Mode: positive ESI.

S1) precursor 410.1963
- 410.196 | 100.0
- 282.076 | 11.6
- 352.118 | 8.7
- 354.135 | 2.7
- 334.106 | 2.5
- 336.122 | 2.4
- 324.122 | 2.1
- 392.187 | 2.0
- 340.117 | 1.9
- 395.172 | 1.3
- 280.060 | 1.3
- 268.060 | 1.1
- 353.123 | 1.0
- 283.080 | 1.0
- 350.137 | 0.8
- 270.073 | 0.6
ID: Ion C24H28NO5+, likely [M+H]+ of C24H27NO5; structure open. Confidence 0.98. Observed at 10.5 min.
Fragment ions: 268.060: C15H10NO4+; 280.060: C16H10NO4+; 282.076: C16H12NO4+; 324.122: C19H18NO4+; 336.122: C20H18NO4+; 340.117: C19H18NO5+; 350.137: C21H20NO4+; 352.118: C20H18NO5+; 354.135: C20H20NO5+; 392.187: C24H26NO4+; 395.172: C23H25NO5+•; 410.196: precursor

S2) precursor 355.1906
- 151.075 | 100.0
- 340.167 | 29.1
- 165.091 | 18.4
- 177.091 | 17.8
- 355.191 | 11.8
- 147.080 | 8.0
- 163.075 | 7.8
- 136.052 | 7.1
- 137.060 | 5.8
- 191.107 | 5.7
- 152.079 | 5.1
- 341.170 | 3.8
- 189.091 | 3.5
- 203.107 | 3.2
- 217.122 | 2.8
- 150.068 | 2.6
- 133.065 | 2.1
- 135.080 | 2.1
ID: Ion formula C22H27O4+; adduct and structure open. Confidence 0.99. Observed at 10.4 min.
Fragment ions: 137.060: C8H9O2+; 147.080: C10H11O+; 151.075: C9H11O2+; 163.075: C10H11O2+; 165.091: C10H13O2+; 177.091: C11H13O2+; 191.107: C12H15O2+; 340.167: C21H24O4+•; 355.191: precursor

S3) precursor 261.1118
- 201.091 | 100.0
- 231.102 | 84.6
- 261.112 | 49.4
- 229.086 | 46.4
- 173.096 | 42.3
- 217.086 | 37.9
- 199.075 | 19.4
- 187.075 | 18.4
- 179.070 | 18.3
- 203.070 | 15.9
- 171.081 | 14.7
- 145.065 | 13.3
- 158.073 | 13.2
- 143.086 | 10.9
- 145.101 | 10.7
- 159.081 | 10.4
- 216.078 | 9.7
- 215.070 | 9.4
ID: Ion formula C15H17O4+; adduct and structure open. Confidence 1.00. Observed at 10.5 min.
Fragment ions: 143.086: C11H11+; 145.065: C10H9O+; 145.101: C11H13+; 158.073: C11H10O+•; 159.081: C11H11O+; 171.081: C12H11O+; 173.096: C12H13O+; 179.070: C10H11O3+; 187.075: C12H11O2+; 199.075: C13H11O2+; 201.091: C13H13O2+; 203.070: C12H11O3+; 215.070: C13H11O3+; 217.086: C13H13O3+; 229.086: C14H13O3+; 231.102: C14H15O3+; 261.112: precursor

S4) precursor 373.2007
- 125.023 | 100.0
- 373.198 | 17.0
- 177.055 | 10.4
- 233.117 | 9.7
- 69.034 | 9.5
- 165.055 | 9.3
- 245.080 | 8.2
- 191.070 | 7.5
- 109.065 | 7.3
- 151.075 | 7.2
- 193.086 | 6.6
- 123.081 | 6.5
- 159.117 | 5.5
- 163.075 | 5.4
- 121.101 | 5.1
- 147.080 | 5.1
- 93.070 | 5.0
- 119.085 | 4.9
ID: Ion formula C22H29O5+; adduct and structure open. Confidence 1.00. Observed at 10.5 min.
Fragment ions: 69.034: C4H5O+; 93.070: C7H9+; 109.065: C7H9O+; 119.085: C9H11+; 121.101: C9H13+; 123.081: C8H11O+; 125.023: C6H5O3+; 147.080: C10H11O+; 151.075: C9H11O2+; 159.117: C12H15+; 163.075: C10H11O2+; 165.055: C9H9O3+; 177.055: C10H9O3+; 191.070: C11H11O3+; 193.086: C11H13O3+; 233.117: C14H17O3+; 245.080: C14H13O4+; 373.198: precursor

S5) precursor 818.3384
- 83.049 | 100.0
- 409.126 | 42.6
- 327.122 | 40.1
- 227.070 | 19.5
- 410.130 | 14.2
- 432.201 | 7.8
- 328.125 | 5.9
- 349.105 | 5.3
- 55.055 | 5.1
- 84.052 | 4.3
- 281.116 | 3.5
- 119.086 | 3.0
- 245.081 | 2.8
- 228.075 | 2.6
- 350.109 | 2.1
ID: Ion C44H52NO14+, likely [2M+NH4]+ of C22H24O7; structure open. Likely class: Coumarins and derivatives. This ion alone may not settle the call. Confidence 0.92. Observed at 10.9 min.
Fragment ions: 55.055: C4H7+; 83.049: C5H7O+; 227.070: C14H11O3+; 327.122: C19H19O5+; 349.105: C21H17O5+; 409.126: C23H21O7+; 432.201: C23H30NO7+

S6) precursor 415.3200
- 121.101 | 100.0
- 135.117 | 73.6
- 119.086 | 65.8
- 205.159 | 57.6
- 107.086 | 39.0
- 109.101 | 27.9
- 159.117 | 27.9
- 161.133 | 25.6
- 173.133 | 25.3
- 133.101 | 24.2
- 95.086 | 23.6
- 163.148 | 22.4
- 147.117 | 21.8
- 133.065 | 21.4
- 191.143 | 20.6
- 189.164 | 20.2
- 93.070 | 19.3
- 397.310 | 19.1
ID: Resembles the [M+H-2H2O]+ spectrum of Obeticholic acid (CCC1C(O)C2C3CCC(C(C)CCC(=O)O)C3(C)CCC2C2(C)CCC(O)CC12, m/z 385.3101); the precursor differs by +CH2O. Ion formula C27H43O3+. The formula is firmer than the structure. Observed at 10.9 min.
Fragment ions: 93.070: C7H9+; 95.086: C7H11+; 107.086: C8H11+; 109.101: C8H13+; 119.086: C9H11+; 121.101: C9H13+; 133.101: C10H13+; 135.117: C10H15+; 147.117: C11H15+; 159.117: C12H15+; 161.133: C12H17+; 163.148: C12H19+; 173.133: C13H17+; 189.164: C14H21+; 191.143: C13H19O+; 205.159: C14H21O+

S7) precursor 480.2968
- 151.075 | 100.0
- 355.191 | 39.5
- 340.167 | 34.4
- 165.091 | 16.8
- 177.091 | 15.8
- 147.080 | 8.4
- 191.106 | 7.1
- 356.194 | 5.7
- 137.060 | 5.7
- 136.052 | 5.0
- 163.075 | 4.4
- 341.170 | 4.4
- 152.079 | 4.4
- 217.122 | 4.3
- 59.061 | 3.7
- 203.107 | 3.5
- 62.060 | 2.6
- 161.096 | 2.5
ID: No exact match. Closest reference: 4-[(2R,3R)-3-[(3,4-dimethoxyphenyl)methyl]-4-methoxy-2-(methoxymethyl)butyl]-1,2-dimethoxybenzene, COCC(Cc1ccc(OC)c(OC)c1)C(COC)Cc1ccc(OC)c(OC)c1 ([M+NH4]+ 436.2694), shifted by +44.0262 (+C2H4O). Formula C26H38O7, [M+NH4]+. Treat the relationship as a lead only. Observed at 10.5 min.
Fragment ions: 137.060: C8H9O2+; 147.080: C10H11O+; 151.075: C9H11O2+; 161.096: C11H13O+; 163.075: C10H11O2+; 165.091: C10H13O2+; 177.091: C11H13O2+; 191.106: C12H15O2+; 203.107: C13H15O2+; 217.122: C14H17O2+

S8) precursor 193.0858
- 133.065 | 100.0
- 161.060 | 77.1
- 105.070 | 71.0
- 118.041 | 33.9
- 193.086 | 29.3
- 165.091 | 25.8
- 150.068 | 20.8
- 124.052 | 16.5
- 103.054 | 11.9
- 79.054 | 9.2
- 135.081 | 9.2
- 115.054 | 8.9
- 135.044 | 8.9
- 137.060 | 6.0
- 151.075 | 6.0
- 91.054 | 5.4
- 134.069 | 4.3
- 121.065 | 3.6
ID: Ion formula C11H13O3+; adduct and structure open. Confidence 1.00. Observed at 10.5 min.
Fragment ions: 79.054: C6H7+; 91.054: C7H7+; 103.054: C8H7+; 105.070: C8H9+; 115.054: C9H7+; 118.041: C8H6O+•; 124.052: C7H8O2+•; 133.065: C9H9O+; 135.044: C8H7O2+; 135.081: C9H11O+; 137.060: C8H9O2+; 150.068: C9H10O2+•; 151.075: C9H11O2+; 161.060: C10H9O2+; 165.091: C10H13O2+; 193.086: precursor

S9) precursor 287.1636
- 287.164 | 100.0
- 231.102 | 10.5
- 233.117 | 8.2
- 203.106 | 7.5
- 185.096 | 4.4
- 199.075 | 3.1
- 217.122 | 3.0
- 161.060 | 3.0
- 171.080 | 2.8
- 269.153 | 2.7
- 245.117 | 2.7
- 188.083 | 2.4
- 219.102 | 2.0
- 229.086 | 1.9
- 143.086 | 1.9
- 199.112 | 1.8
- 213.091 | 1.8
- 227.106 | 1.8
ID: Ion formula C18H23O3+; adduct and structure open. Confidence 0.97. Observed at 10.6 min.
Fragment ions: 143.086: C11H11+; 161.060: C10H9O2+; 171.080: C12H11O+; 185.096: C13H13O+; 188.083: C12H12O2+•; 199.075: C13H11O2+; 199.112: C14H15O+; 203.106: C13H15O2+; 213.091: C14H13O2+; 217.122: C14H17O2+; 219.102: C13H15O3+; 227.106: C15H15O2+; 229.086: C14H13O3+; 231.102: C14H15O3+; 233.117: C14H17O3+; 245.117: C15H17O3+; 269.153: C18H21O2+; 287.164: precursor

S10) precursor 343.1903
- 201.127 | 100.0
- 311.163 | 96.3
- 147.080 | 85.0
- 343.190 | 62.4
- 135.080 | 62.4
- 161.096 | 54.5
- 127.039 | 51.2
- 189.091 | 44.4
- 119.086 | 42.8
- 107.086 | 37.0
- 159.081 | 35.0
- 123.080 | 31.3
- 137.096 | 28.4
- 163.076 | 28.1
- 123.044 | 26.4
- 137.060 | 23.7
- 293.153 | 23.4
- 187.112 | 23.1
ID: Ion formula C21H27O4+; adduct and structure open. Confidence 0.98. Observed at 10.6 min.
Fragment ions: 107.086: C8H11+; 119.086: C9H11+; 123.044: C7H7O2+; 123.080: C8H11O+; 127.039: C6H7O3+; 135.080: C9H11O+; 137.060: C8H9O2+; 137.096: C9H13O+; 147.080: C10H11O+; 159.081: C11H11O+; 161.096: C11H13O+; 163.076: C10H11O2+; 187.112: C13H15O+; 189.091: C12H13O2+; 201.127: C14H17O+; 293.153: C20H21O2+; 311.163: C20H23O3+; 343.190: precursor

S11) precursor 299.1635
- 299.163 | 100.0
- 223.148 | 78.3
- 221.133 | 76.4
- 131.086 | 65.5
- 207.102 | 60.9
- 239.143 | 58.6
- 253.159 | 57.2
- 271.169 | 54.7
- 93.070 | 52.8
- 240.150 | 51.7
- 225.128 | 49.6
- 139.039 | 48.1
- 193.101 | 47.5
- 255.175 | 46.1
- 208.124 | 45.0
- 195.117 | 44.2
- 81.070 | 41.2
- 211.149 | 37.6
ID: Best ion formula, uncertain: C19H23O3+. Confidence 0.54. Observed at 10.7 min.
Fragment ions: 81.070: C6H9+; 93.070: C7H9+; 131.086: C10H11+; 139.039: C7H7O3+; 193.101: C15H13+; 195.117: C15H15+; 207.102: C12H15O3+; 208.124: C16H16+•; 211.149: C16H19+; 221.133: C17H17+; 223.148: C17H19+; 225.128: C16H17O+; 239.143: C17H19O+; 240.150: C17H20O+•; 253.159: C18H21O+; 255.175: C18H23O+; 271.169: C18H23O2+; 299.163: precursor

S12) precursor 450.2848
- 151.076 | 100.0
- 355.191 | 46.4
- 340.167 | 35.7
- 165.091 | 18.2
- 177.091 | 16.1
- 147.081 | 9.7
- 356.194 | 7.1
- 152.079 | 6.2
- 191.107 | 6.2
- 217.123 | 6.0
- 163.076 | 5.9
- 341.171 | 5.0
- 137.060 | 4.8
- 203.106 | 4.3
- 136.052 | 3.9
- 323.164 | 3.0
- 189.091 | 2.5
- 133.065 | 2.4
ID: Level 3: related to the [M+NH4]+ ion of 4-[(2R,3R)-3-[(3,4-dimethoxyphenyl)methyl]-4-methoxy-2-(methoxymethyl)butyl]-1,2-dimethoxybenzene, COCC(Cc1ccc(OC)c(OC)c1)C(COC)Cc1ccc(OC)c(OC)c1, with +CH2 (+14.0157 Da). So [M+NH4]+ of C25H36O6. Probably one more CH2 (methylated form or homolog); the site is not known. The link is tentative. Observed at 10.5 min.
Fragment ions: 133.065: C9H9O+; 137.060: C8H9O2+; 147.081: C10H11O+; 151.076: C9H11O2+; 163.076: C10H11O2+; 165.091: C10H13O2+; 177.091: C11H13O2+; 189.091: C12H13O2+; 191.107: C12H15O2+; 203.106: C13H15O2+; 217.123: C14H17O2+; 355.191: C22H27O4+

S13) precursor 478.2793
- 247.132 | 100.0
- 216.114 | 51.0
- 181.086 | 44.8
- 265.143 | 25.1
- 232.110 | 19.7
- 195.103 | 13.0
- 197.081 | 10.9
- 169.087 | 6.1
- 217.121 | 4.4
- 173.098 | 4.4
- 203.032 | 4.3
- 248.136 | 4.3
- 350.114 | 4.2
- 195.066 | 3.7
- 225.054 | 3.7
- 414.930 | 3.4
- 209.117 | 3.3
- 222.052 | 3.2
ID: Ion C26H40NO7+, likely [M+NH4]+ of C26H36O7; structure open. Confidence 0.95. Observed at 11.0 min.
Fragment ions: 181.086: C10H13O3+; 195.103: C11H15O3+; 197.081: C10H13O4+; 216.114: C14H16O2+•; 217.121: C14H17O2+; 232.110: C14H16O3+•; 247.132: C15H19O3+; 265.143: C15H21O4+
Candidates for C26H36O7 [M+NH4]+, with the chance of each: 0.14 CCCOc1c(OC)cc(C2OC(c3cc(OC)c(OC)c(OC)c3)C(C)C2C)cc1OC (in silico); 0.86 something else

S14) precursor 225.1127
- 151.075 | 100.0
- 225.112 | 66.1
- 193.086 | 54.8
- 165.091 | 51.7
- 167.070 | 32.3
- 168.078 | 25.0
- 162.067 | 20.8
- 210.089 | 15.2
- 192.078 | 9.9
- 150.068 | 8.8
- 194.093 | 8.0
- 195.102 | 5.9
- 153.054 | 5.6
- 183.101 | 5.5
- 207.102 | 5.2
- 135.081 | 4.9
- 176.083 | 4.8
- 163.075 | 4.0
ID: Ion formula C12H17O4+; adduct and structure open. Confidence 1.00. Observed at 10.5 min.
Fragment ions: 135.081: C9H11O+; 151.075: C9H11O2+; 153.054: C8H9O3+; 162.067: C10H10O2+•; 163.075: C10H11O2+; 165.091: C10H13O2+; 167.070: C9H11O3+; 168.078: C9H12O3+•; 183.101: C10H15O3+; 193.086: C11H13O3+; 195.102: C11H15O3+; 207.102: C12H15O3+; 210.089: C11H14O4+•; 225.112: precursor
Candidates, with the chance of each: 0.18 Acoramone, COc1cc(OC)c(OC)cc1CC(C)=O as [M+H]+; 0.04 1-(2,4,5-trimethoxyphenyl)propane-1,2-diol, COc1cc(OC)c(C(O)C(C)O)cc1OC as [M+H-H2O]+; 0.04 2-methyl-3-(2,4,5-trimethoxyphenyl)oxirane, COc1cc(OC)c(C2OC2C)cc1OC as [M+H]+; 0.74 something else

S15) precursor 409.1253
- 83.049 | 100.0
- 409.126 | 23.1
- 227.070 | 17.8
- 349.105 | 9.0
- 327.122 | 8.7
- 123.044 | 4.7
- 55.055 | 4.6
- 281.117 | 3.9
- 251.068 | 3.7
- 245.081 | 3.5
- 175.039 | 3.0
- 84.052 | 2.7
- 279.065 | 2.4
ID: Ion formula C21H22NaO7+; adduct and structure open. Confidence 1.00. Observed at 10.8 min.
Fragment ions: 55.055: C4H7+; 83.049: C5H7O+; 123.044: C7H7O2+; 227.070: C14H11O3+; 327.122: C19H19O5+; 349.105: C19H18NaO5+; 409.126: precursor

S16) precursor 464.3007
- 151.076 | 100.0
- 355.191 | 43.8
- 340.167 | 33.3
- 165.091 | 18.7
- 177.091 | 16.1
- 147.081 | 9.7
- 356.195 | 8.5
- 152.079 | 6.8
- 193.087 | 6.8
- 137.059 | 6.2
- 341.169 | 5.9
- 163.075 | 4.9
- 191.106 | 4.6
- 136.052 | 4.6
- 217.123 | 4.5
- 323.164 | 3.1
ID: Ion C26H42NO6+, likely [M+NH4]+ of C26H38O6; structure open. Confidence 0.98. Observed at 10.4 min.
Fragment ions: 137.059: C8H9O2+; 147.081: C10H11O+; 151.076: C9H11O2+; 163.075: C10H11O2+; 165.091: C10H13O2+; 177.091: C11H13O2+; 191.106: C12H15O2+; 193.087: C11H13O3+; 217.123: C14H17O2+

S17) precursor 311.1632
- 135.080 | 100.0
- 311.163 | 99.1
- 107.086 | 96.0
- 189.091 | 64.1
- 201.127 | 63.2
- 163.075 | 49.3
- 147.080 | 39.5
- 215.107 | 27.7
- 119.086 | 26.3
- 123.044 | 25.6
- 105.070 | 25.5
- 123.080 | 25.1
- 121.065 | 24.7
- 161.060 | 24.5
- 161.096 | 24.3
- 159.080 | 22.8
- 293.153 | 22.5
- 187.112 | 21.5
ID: Ion formula C20H23O3+; adduct and structure open. Confidence 0.99. Observed at 10.6 min.
Fragment ions: 105.070: C8H9+; 107.086: C8H11+; 119.086: C9H11+; 121.065: C8H9O+; 123.044: C7H7O2+; 123.080: C8H11O+; 135.080: C9H11O+; 147.080: C10H11O+; 159.080: C11H11O+; 161.060: C10H9O2+; 161.096: C11H13O+; 163.075: C10H11O2+; 187.112: C13H15O+; 189.091: C12H13O2+; 201.127: C14H17O+; 215.107: C14H15O2+; 293.153: C20H21O2+; 311.163: precursor

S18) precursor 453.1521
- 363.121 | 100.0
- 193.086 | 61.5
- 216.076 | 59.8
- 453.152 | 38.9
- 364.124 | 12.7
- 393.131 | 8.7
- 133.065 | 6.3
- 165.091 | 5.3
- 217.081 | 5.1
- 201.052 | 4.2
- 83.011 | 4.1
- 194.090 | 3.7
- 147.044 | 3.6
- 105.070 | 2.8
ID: Ion C23H26NaO8+, likely [M+Na]+ of C23H26O8; structure open. Likely class: Benzene and substituted derivatives. Confidence 0.97. Observed at 10.3 min.
Fragment ions: 83.011: C2H4NaO2+; 133.065: C9H9O+; 165.091: C10H13O2+; 193.086: C11H13O3+; 201.052: C10H10NaO3+; 216.076: C11H13NaO3+•; 393.131: C21H22NaO6+; 453.152: precursor
Candidates for C23H26O8 [M+Na]+, with the chance of each: 0.09 C=CCc1cc(OC)c(OC(CO)C(OC(C)=O)c2ccc3c(c2)OCO3)c(OC)c1 (in silico); 0.04 C=CCc1cc(OC)c(OC(C)C(OC(C)=O)c2cc(O)c3c(c2)OCO3)c(OC)c1 (in silico); 0.03 C=CCc1cc(OC)c(OC(C)C(OC(C)=O)c2cc3c(cc2O)OCO3)c(OC)c1 (in silico); 0.84 something else

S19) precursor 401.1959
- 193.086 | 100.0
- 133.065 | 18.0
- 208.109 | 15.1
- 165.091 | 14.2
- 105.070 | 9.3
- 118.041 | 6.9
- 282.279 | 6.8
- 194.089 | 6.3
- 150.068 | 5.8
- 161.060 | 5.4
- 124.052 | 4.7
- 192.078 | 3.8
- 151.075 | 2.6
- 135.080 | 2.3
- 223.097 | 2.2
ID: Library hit: 2-(4-Allyl-2,6-dimethoxyphenoxy)-1-(3,4,5-trimethoxyphenyl)-1-propanol; C23H30O7; [M+H-H2O]+; C=CCc1cc(OC)c(OC(C)C(O)c2cc(OC)c(OC)c(OC)c2)c(OC)c1. Stereochemistry is not determined. Observed at 10.5 min.
Fragment ions: 105.070: C8H9+; 133.065: C9H9O+; 135.080: C9H11O+; 151.075: C9H11O2+; 161.060: C10H9O2+; 165.091: C10H13O2+; 193.086: C11H13O3+; 208.109: C12H16O3+•; 223.097: C12H15O4+

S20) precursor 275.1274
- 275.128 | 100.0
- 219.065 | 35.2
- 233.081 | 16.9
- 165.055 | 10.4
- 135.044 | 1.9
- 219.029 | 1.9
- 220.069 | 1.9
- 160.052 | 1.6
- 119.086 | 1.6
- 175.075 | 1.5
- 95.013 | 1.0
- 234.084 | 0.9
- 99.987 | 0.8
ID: Ion C16H19O4+, likely [M+H]+ of C16H18O4; structure open. Confidence 0.97. Observed at 10.6 min.
Fragment ions: 119.086: C9H11+; 135.044: C8H7O2+; 165.055: C9H9O3+; 175.075: C11H11O2+; 219.065: C12H11O4+; 233.081: C13H13O4+; 275.128: precursor

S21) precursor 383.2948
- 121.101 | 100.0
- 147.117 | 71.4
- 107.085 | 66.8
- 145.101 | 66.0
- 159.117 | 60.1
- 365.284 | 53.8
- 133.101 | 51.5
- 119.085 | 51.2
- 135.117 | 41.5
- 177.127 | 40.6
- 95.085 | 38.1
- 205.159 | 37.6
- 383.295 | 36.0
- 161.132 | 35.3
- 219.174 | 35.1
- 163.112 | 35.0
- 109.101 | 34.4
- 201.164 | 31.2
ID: Ion formula C26H39O2+; adduct and structure open. Confidence 0.96. Observed at 10.9 min.
Fragment ions: 95.085: C7H11+; 107.085: C8H11+; 109.101: C8H13+; 119.085: C9H11+; 121.101: C9H13+; 133.101: C10H13+; 135.117: C10H15+; 145.101: C11H13+; 147.117: C11H15+; 159.117: C12H15+; 161.132: C12H17+; 163.112: C11H15O+; 177.127: C12H17O+; 201.164: C15H21+; 205.159: C14H21O+; 219.174: C15H23O+; 365.284: C26H37O+; 383.295: precursor

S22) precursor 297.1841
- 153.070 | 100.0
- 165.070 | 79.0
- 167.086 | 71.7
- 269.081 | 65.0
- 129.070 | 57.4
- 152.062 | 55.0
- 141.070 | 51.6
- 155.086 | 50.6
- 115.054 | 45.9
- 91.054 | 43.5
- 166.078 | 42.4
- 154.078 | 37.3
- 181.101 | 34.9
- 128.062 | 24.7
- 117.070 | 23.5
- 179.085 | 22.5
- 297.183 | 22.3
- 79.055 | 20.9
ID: Best ion formula, uncertain: C20H25O2+. Confidence 0.54. Observed at 10.4 min.
Fragment ions: 79.055: C6H7+; 91.054: C7H7+; 115.054: C9H7+; 117.070: C9H9+; 128.062: C10H8+•; 129.070: C10H9+; 141.070: C11H9+; 152.062: C12H8+•; 153.070: C12H9+; 154.078: C12H10+•; 155.086: C12H11+; 165.070: C13H9+; 166.078: C13H10+•; 167.086: C13H11+; 179.085: C14H11+; 181.101: C14H13+; 297.183: precursor

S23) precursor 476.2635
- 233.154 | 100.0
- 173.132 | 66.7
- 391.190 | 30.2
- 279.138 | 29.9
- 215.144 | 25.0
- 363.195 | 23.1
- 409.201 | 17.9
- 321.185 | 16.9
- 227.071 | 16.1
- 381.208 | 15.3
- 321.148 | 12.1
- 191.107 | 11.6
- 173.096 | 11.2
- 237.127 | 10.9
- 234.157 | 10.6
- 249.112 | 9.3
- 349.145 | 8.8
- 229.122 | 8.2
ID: Ion C26H38NO7+, likely [M+NH4]+ of C26H34O7; structure open. Confidence 0.95. Observed at 10.7 min.
Fragment ions: 173.096: C12H13O+; 173.132: C13H17+; 191.107: C12H15O2+; 215.144: C15H19O+; 227.071: C14H11O3+; 229.122: C15H17O2+; 233.154: C15H21O2+; 237.127: C17H17O+; 249.112: C14H17O4+; 363.195: C24H27O3+; 381.208: C24H29O4+; 391.190: C25H27O4+; 409.201: C25H29O5+

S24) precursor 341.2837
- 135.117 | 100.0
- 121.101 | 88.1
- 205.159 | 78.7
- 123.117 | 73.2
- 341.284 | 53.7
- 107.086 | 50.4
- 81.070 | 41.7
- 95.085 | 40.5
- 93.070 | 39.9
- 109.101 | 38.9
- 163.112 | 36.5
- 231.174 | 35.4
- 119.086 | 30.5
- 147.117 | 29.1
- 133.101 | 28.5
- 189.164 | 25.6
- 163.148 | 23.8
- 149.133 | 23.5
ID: Ion formula C24H37O+; adduct and structure open. Confidence 1.00. Observed at 10.9 min.
Fragment ions: 81.070: C6H9+; 93.070: C7H9+; 95.085: C7H11+; 107.086: C8H11+; 109.101: C8H13+; 119.086: C9H11+; 121.101: C9H13+; 123.117: C9H15+; 133.101: C10H13+; 135.117: C10H15+; 147.117: C11H15+; 149.133: C11H17+; 163.112: C11H15O+; 163.148: C12H19+; 189.164: C14H21+; 205.159: C14H21O+; 231.174: C16H23O+; 341.284: precursor

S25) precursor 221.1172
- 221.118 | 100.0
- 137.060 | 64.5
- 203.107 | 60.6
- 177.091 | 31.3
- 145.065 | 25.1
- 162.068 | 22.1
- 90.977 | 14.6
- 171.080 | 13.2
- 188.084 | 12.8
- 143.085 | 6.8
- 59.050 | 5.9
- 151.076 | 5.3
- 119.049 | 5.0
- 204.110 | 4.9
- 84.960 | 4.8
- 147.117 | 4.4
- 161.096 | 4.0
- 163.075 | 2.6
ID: Ion formula C13H17O3+; adduct and structure open. Confidence 0.99. Observed at 10.4 min.
Fragment ions: 59.050: C3H7O+; 119.049: C8H7O+; 137.060: C8H9O2+; 143.085: C11H11+; 145.065: C10H9O+; 147.117: C11H15+; 151.076: C9H11O2+; 161.096: C11H13O+; 162.068: C10H10O2+•; 171.080: C12H11O+; 177.091: C11H13O2+; 188.084: C12H12O2+•; 203.107: C13H15O2+; 221.118: precursor

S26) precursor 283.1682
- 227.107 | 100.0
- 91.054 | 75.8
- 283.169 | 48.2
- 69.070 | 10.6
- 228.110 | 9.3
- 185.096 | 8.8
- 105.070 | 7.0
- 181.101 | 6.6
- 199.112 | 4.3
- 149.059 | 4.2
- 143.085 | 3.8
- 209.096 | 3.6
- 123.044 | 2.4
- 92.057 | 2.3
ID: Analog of 3-methoxy-5-(2-phenylethyl)-2-prenylphenol (COc1cc(CCc2ccccc2)cc(O)c1CC=C(C)C); mass difference -14.0157, -CH2. Ion C19H23O2+, neutral C19H22O2. Likely change: one CH2 fewer (demethylated form or lower homolog). The formula is firmer than the structure. Observed at 10.5 min.
Fragment ions: 91.054: C7H7+; 105.070: C8H9+; 123.044: C7H7O2+; 149.059: C9H9O2+; 181.101: C14H13+; 199.112: C14H15O+; 209.096: C15H13O+; 227.107: C15H15O2+; 283.169: precursor

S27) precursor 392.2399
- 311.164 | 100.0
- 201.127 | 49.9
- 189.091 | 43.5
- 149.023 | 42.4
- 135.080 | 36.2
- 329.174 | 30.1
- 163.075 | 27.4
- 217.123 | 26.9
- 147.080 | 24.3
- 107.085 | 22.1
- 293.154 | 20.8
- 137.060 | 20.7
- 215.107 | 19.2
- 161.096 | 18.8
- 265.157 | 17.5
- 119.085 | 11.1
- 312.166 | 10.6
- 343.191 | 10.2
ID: Ion C22H34NO5+, likely [M+NH4]+ of C22H30O5; structure open. Confidence 0.96. Observed at 10.6 min.
Fragment ions: 107.085: C8H11+; 119.085: C9H11+; 135.080: C9H11O+; 137.060: C8H9O2+; 147.080: C10H11O+; 149.023: C8H5O3+; 161.096: C11H13O+; 163.075: C10H11O2+; 189.091: C12H13O2+; 201.127: C14H17O+; 215.107: C14H15O2+; 217.123: C14H17O2+; 265.157: C19H21O+; 293.154: C20H21O2+; 311.164: C20H23O3+; 329.174: C20H25O4+; 343.191: C21H27O4+

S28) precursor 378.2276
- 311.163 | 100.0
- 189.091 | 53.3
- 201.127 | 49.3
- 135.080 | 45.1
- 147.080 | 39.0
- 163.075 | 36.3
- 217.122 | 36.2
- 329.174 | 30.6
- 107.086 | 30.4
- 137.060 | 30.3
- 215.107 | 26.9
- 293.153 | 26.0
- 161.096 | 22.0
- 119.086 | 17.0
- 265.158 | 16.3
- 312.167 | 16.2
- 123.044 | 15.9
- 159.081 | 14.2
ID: Ion C21H32NO5+, likely [M+NH4]+ of C21H28O5; structure open. Confidence 0.98. Observed at 10.6 min.
Fragment ions: 107.086: C8H11+; 119.086: C9H11+; 123.044: C7H7O2+; 135.080: C9H11O+; 137.060: C8H9O2+; 147.080: C10H11O+; 159.081: C11H11O+; 161.096: C11H13O+; 163.075: C10H11O2+; 189.091: C12H13O2+; 201.127: C14H17O+; 215.107: C14H15O2+; 217.122: C14H17O2+; 265.158: C19H21O+; 293.153: C20H21O2+; 311.163: C20H23O3+; 329.174: C20H25O4+
Candidates for C21H28O5 [M+NH4]+, with the chance of each: 0.08 COC1(CC(C)=CCCC(C)=CC2CC(C)=CC(=O)O2)C=C(C)C(=O)O1 (in silico); 0.04 COC1(CC(C)=CCCC(C)=CCC(O)c2ccoc2)C=C(C)C(=O)O1 (in silico); 0.88 something else

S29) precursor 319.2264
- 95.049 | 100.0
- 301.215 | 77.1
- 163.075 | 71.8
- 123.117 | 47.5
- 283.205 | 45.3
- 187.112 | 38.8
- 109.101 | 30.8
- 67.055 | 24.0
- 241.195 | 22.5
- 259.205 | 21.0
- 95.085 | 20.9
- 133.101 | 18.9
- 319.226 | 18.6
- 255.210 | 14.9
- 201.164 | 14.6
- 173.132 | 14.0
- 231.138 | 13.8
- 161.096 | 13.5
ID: Ion formula C20H31O3+; adduct and structure open. Confidence 1.00. Observed at 10.6 min.
Fragment ions: 67.055: C5H7+; 95.049: C6H7O+; 95.085: C7H11+; 109.101: C8H13+; 123.117: C9H15+; 133.101: C10H13+; 161.096: C11H13O+; 163.075: C10H11O2+; 173.132: C13H17+; 187.112: C13H15O+; 201.164: C15H21+; 231.138: C15H19O2+; 241.195: C18H25+; 255.210: C19H27+; 259.205: C18H27O+; 283.205: C20H27O+; 301.215: C20H29O2+; 319.226: precursor
Candidates for C20H30O3 [M+H]+, with the chance of each: 0.14 Prehispanolone, CC1C(=O)CC2C(C)(C)CCCC2(C)C12CCC1(C=COC1)O2; 0.86 something else

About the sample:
MS platform: Q-Exactive plus
Run type: standard
Material: NIH standard mixture
Method: MS1 resolution 17K, TOP8
Dose: concentration level 1
Dataset: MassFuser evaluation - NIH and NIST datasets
